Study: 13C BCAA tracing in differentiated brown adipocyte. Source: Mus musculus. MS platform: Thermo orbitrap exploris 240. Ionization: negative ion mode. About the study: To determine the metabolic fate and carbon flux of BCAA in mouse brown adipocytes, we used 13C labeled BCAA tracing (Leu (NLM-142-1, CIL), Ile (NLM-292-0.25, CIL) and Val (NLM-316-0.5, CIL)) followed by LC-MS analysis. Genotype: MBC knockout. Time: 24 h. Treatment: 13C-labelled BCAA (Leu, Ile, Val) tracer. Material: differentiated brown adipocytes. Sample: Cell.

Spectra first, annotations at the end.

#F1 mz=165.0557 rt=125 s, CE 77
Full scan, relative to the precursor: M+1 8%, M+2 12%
[165.0560, 53],[163.0514, 16],[147.0452, 100] = C9H7O2- loss of H2O,[146.9760, 3],[138.0561, 31],[121.0296, 9] = C7H5O2- loss of C2H4O,[119.0503, 32] = C8H7O- loss of CH2O2,[108.0456, 27],[101.0395, 2],[93.0346, 10] = C6H5O- loss of C3H4O2,[80.9749, 4],[72.9931, 36] = C2HO3- loss of C7H8,[44.9983, 3],[41.9986, 3]
#F2 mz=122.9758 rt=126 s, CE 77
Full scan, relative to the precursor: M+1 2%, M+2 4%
[122.9759, 100] = C2H3O4S- (precursor),[94.9809, 44] = CH3O3S- loss of CO,[79.9574, 92],[64.9703, 3],[59.0139, 2],[44.9982, 2]
#F3 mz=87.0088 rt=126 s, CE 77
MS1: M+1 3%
[87.0088, 100] = C3H3O3- (precursor),[84.9931, 1],[72.9932, 3] = C2HO3- loss of CH2,[59.0139, 3] = C2H3O2- loss of CO,[44.9982, 2] = CHO2- loss of C2H2O,[41.9985, 1],[41.0033, 15] = C2HO- loss of CH2O2
#F4 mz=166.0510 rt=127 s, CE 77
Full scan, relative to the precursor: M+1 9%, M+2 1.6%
[166.0511, 78] = C8H8NO3- (precursor),[148.0485, 11],[139.0515, 3],[138.0562, 100] = C7H8NO2- loss of CO,[136.0405, 8] = C7H6NO2- loss of CH2O,[120.0535, 3],[120.0458, 3] = C7H6NO- loss of CH2O2,[108.0456, 77] = C6H6NO- loss of C2H2O2,[97.0409, 3],[94.0300, 2] = C5H4NO- loss of C3H4O2,[92.0506, 3] = C6H6N- loss of C2H2O3,[85.0408, 4],[79.0190, 4] = C5H3O- loss of C3H5NO2,[72.9932, 3],[65.0033, 2] = C4HO-,[41.9986, 4]
#F5 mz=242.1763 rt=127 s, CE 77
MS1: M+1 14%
[242.1762, 100] = C13H24NO3- (precursor),[225.1497, 49] = C13H21O3- loss of NH3,[224.1654, 7] = C13H22NO2- loss of H2O,[198.1863, 3] = C12H24NO- loss of CO2,[198.1136, 2],[181.1598, 27] = C12H21O- loss of CH3NO2,[79.9573, 2],[59.0139, 3] = C2H3O2-
#F6 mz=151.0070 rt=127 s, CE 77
[151.0074, 5] = C4H7O4S- (precursor),[132.9964, 100] = C4H5O3S- loss of H2O,[94.9808, 6] = CH3O3S- loss of C3H4O,[78.9857, 2],[76.9701, 22] = CHO2S- loss of C3H6O2,[60.9751, 8] = CHOS- loss of C3H6O3,[59.0139, 19] = C2H3O2- loss of C2H4O2S
#F7 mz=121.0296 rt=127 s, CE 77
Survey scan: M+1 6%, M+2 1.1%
[121.0296, 100] = C7H5O2- (precursor),[108.0218, 2] = C6H4O2-•,[93.0346, 3] = C6H5O- loss of CO,[79.9574, 1]
#F8 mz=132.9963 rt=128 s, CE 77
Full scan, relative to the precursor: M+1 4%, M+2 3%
[132.9964, 100] = C4H5O3S- (precursor),[123.0453, 1],[102.9857, 1],[101.0244, 1],[78.9857, 1] = CH3O2S- loss of C3H2O,[76.9701, 4] = CHO2S- loss of C3H4O,[75.9622, 1],[74.9908, 1],[71.0139, 1] = C3H3O2- loss of CH2OS,[60.9751, 19] = CHOS- loss of C3H4O2,[59.9673, 1]
#F9 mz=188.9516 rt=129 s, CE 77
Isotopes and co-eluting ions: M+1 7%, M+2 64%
[188.9516, 6] = C7H3Cl2O2- (precursor),[144.9619, 100] = C6H3Cl2- loss of CO2,[137.9549, 4],[116.0401, 19],[103.0037, 6],[97.0409, 4],[81.0458, 4],[72.0092, 4],[71.0139, 5] = C3H3O2-,[58.0420, 3],[47.9674, 3]
#F10 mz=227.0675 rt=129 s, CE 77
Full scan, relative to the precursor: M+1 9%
[227.0676, 16] = C9H11N2O5- (precursor),[184.0615, 100] = C8H10NO4- loss of HNCO,[183.1391, 3],[154.9475, 3],[137.0356, 3],[136.0404, 14] = C7H6NO2- loss of C2H5NO3,[135.0004, 11],[134.9932, 33],[132.9963, 9],[112.0406, 3],[111.0089, 3],[108.0456, 2],[94.0298, 82] = C5H4NO-,[79.9574, 2],[78.9669, 3],[67.0189, 2],[66.0350, 16] = C4H4N-,[65.9986, 3],[62.9719, 5],[60.9751, 3],[59.0139, 3]
#F11 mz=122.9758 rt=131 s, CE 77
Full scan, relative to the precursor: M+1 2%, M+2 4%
[122.9759, 100] = C2H3O4S- (precursor),[94.9809, 44] = CH3O3S- loss of CO,[79.9574, 92],[64.9703, 2],[44.9982, 2]
#F12 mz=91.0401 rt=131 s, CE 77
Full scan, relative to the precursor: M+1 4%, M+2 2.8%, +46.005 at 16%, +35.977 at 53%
[91.0401, 25] = C3H7O3- (precursor),[89.0245, 27],[72.9932, 14],[71.0139, 12],[59.0139, 100] = C2H3O2- loss of CH4O,[58.0061, 15],[44.9982, 27] = CHO2- loss of C2H6O,[43.0190, 3],[41.0034, 2]
#F13 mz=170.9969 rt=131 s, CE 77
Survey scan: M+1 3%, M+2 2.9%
[170.9969, 100] = C3H7O6S- (precursor),[96.9601, 66] = HO4S- loss of C3H6O2,[91.0401, 2],[79.9574, 13],[59.0139, 5] = C2H3O2-
#F14 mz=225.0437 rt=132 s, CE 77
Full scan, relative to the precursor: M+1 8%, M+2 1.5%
[225.0435, 7] = C7H13O6S- (precursor),[207.0330, 6] = C7H11O5S- loss of H2O,[132.9963, 100] = C4H5O3S- loss of C3H8O3,[76.9701, 10] = CHO2S-,[60.9751, 16] = CHOS-
#F15 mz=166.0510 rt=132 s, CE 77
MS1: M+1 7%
[166.0511, 74] = C8H8NO3- (precursor),[148.0486, 24],[139.0515, 3],[138.0562, 100] = C7H8NO2- loss of CO,[136.0406, 10] = C7H6NO2- loss of CH2O,[136.0168, 4],[120.0534, 5],[120.0457, 4] = C7H6NO- loss of CH2O2,[108.0456, 75] = C6H6NO- loss of C2H2O2,[97.0409, 6],[94.0299, 3] = C5H4NO- loss of C3H4O2,[92.0508, 2] = C6H6N- loss of C2H2O3,[85.0408, 5],[79.0190, 5] = C5H3O- loss of C3H5NO2,[78.9592, 2],[73.9965, 2],[72.9932, 7],[65.0033, 2] = C4HO-,[44.9982, 3],[41.9985, 6]
#F16 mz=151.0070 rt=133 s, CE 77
[132.9962, 76] = C4H5O3S- loss of H2O,[107.0504, 10],[76.9935, 9],[76.9701, 18] = CHO2S- loss of C3H6O2,[59.0139, 100] = C2H3O2- loss of C2H4O2S
#F17 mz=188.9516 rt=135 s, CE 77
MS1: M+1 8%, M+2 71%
[144.9618, 100] = C6H3Cl2- loss of CO2,[135.9784, 6],[121.0297, 10],[116.0403, 8],[77.0638, 6],[75.0149, 6],[71.8999, 6]
#F18 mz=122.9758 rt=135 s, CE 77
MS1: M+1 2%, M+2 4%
[122.9759, 100] = C2H3O4S- (precursor),[94.9809, 44] = CH3O3S- loss of CO,[79.9574, 90],[64.9703, 2]

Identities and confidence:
F1 (165.0557): The ion is C9H9O3-.
F2 (122.9758): Ion C2H3O4S-, likely [M-H]- of C2H4O4S; structure open. Class: Organic sulfonic acids and derivatives.
Chance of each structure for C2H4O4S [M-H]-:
  Sulfoacetaldehyde, O=CCS(=O)(=O)O, p=0.48
  oxirane-2-sulfonic acid, O=S(=O)(O)C1CO1, p=0.04
  something else, p=0.48
F3 (87.0088): The ion is C3H3O3-. Possibly formed in the source.
F4 (166.0510): [M-H]- of Pyridoxal (C8H9NO3); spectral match. Cc1ncc(CO)c(C=O)c1O
F5 (242.1763): Ion C13H24NO3-, likely [M-H]- of C13H25NO3; structure open. Class: Fatty Acyls.
Chance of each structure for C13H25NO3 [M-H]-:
  13-amino-13-oxotridecanoic acid, NC(=O)CCCCCCCCCCCC(=O)O (in silico), p=0.17
  something else, p=0.83
F6 (151.0070): The ion is C4H7O4S-.
F7 (121.0296): Ion C7H5O2-, likely [M-H]- of C7H6O2; structure open.
Chance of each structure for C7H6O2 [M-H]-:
  2-Hydroxybenzaldehyde, O=Cc1ccccc1O, p=0.30
  3-Hydroxybenzaldehyde, O=Cc1cccc(O)c1, p=0.13
  something else, p=0.57
F8 (132.9963): Tentative composition C4H5O3S-.
F9 (188.9516): Ion C7H3Cl2O2-, likely [M-H]- of C7H4Cl2O2; structure open. Class: Benzene and substituted derivatives.
Chance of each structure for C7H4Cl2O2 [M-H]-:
  2,4-Dichlorobenzoic acid, O=C(O)c1ccc(Cl)cc1Cl, p=0.35
  2,6-dichlorobenzoic acid, O=C(O)c1c(Cl)cccc1Cl, p=0.11
  2,5-dichlorobenzoic acid, O=C(O)c1cc(Cl)ccc1Cl, p=0.05
  3,4-dichlorobenzoic acid, O=C(O)c1ccc(Cl)c(Cl)c1, p=0.04
  2,3-dichlorobenzoic acid, O=C(O)c1cccc(Cl)c1Cl, p=0.04
  something else, p=0.41
F10 (227.0675): C9H12N2O5, seen as [M-H]-; assigned to deoxyuridine, O=c1ccn(C2CC(O)C(CO)O2)c(=O)[nH]1. Class: Pyrimidine nucleosides.
Chance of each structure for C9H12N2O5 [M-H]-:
  deoxyuridine, O=c1ccn(C2CC(O)C(CO)O2)c(=O)[nH]1, p=0.91
  something else, p=0.09
F11 (122.9758): Ion C2H3O4S-, likely [M-H]- of C2H4O4S; structure open. Class: Organic sulfonic acids and derivatives.
Chance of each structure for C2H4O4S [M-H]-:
  Sulfoacetaldehyde, O=CCS(=O)(=O)O, p=0.48
  oxirane-2-sulfonic acid, O=S(=O)(O)C1CO1, p=0.04
  something else, p=0.48
F12 (91.0401): The ion is C3H7O3-. Class: Organooxygen compounds.
F13 (170.9969): The ion is C3H7O6S-. Class: Organic sulfuric acids and derivatives.
F14 (225.0437): Ion C7H13O6S-, likely [M-H]- of C7H14O6S; structure open.
F15 (166.0510): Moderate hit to Pyridoxal, c1(CO)cnc(C)c(O)c1C=O; C8H9NO3 as [M-H]-. The formula is firmer than the structure.
F16 (151.0070): The ion is C4H7O4S-.
F17 (188.9516): Ion C7H3Cl2O2-, likely [M-H]- of C7H4Cl2O2; structure open. Class: Benzene and substituted derivatives.
Chance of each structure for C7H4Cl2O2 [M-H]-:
  2,4-Dichlorobenzoic acid, O=C(O)c1ccc(Cl)cc1Cl, p=0.29
  2,6-dichlorobenzoic acid, O=C(O)c1c(Cl)cccc1Cl, p=0.14
  3,4-dichlorobenzoic acid, O=C(O)c1ccc(Cl)c(Cl)c1, p=0.11
  2,5-dichlorobenzoic acid, O=C(O)c1cc(Cl)ccc1Cl, p=0.08
  2,3-dichlorobenzoic acid, O=C(O)c1cccc(Cl)c1Cl, p=0.04
  something else, p=0.34
F18 (122.9758): Ion C2H3O4S-, likely [M-H]- of C2H4O4S; structure open. Class: Organic sulfonic acids and derivatives.
Chance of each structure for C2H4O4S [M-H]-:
  Sulfoacetaldehyde, O=CCS(=O)(=O)O, p=0.48
  oxirane-2-sulfonic acid, O=S(=O)(O)C1CO1, p=0.04
  something else, p=0.48
